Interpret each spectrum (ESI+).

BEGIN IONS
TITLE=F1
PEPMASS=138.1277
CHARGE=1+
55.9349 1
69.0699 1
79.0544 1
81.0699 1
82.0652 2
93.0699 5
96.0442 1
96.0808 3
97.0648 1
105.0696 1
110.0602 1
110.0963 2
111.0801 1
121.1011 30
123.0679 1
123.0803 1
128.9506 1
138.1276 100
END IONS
The ion is C9H16N+. Eluted at 29 s.
Annotated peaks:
79.0544: C6H7+ (C3H9N lost)
82.0652: C5H8N+ (C4H8 lost)
93.0699: C7H9+ (C2H7N lost)
96.0808: C6H10N+ (C3H6 lost)
110.0963: C7H12N+ (C2H4 lost)
138.1276: C9H16N+ (precursor)

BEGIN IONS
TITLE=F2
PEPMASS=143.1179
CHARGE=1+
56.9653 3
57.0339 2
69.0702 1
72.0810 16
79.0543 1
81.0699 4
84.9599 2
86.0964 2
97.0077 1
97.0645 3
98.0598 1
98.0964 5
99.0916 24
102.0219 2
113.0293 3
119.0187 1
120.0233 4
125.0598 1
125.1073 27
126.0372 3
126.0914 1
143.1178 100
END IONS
Likely formula C7H14N2O ([M+H]+, ion C7H15N2O+). Eluted at 31 s.
Annotated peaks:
57.0339: C3H5O+ (C4H10N2 lost)
69.0702: C5H9+ (C2H6N2O lost)
72.0810: C4H10N+ (C3H5NO lost)
79.0543: C6H7+ (CH8N2O lost)
81.0699: C6H9+ (CH6N2O lost)
86.0964: C5H12N+ (C2H3NO lost)
97.0645: C6H9O+ (CH6N2 lost)
98.0598: C5H8NO+ (C2H7N lost)
98.0964: C6H12N+ (CH3NO lost)
99.0916: C5H11N2+ (C2H4O lost)
125.1073: C7H13N2+ (H2O lost)
126.0914: C7H12NO+ (NH3 lost)
143.1178: C7H15N2O+ (precursor)

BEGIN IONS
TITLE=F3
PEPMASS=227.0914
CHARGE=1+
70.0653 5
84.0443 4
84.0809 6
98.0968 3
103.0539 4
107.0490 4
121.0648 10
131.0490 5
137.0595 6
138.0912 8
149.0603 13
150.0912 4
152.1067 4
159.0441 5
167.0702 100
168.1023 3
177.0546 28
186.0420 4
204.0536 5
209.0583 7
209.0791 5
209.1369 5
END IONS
Likely formula C11H14O5 ([M+H]+, ion C11H15O5+). Eluted at 30 s.
Annotated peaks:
103.0539: C8H7+ (C3H8O5 lost)
121.0648: C8H9O+ (C3H6O4 lost)
131.0490: C9H7O+ (C2H8O4 lost)
137.0595: C8H9O2+ (C3H6O3 lost)
149.0603: C9H9O2+ (C2H6O3 lost)
159.0441: C10H7O2+ (CH8O3 lost)
167.0702: C9H11O3+ (C2H4O2 lost)
177.0546: C10H9O3+ (CH6O2 lost)

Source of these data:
Source given for the study: environmental samples
Acquired on: Q Exactive
Preparation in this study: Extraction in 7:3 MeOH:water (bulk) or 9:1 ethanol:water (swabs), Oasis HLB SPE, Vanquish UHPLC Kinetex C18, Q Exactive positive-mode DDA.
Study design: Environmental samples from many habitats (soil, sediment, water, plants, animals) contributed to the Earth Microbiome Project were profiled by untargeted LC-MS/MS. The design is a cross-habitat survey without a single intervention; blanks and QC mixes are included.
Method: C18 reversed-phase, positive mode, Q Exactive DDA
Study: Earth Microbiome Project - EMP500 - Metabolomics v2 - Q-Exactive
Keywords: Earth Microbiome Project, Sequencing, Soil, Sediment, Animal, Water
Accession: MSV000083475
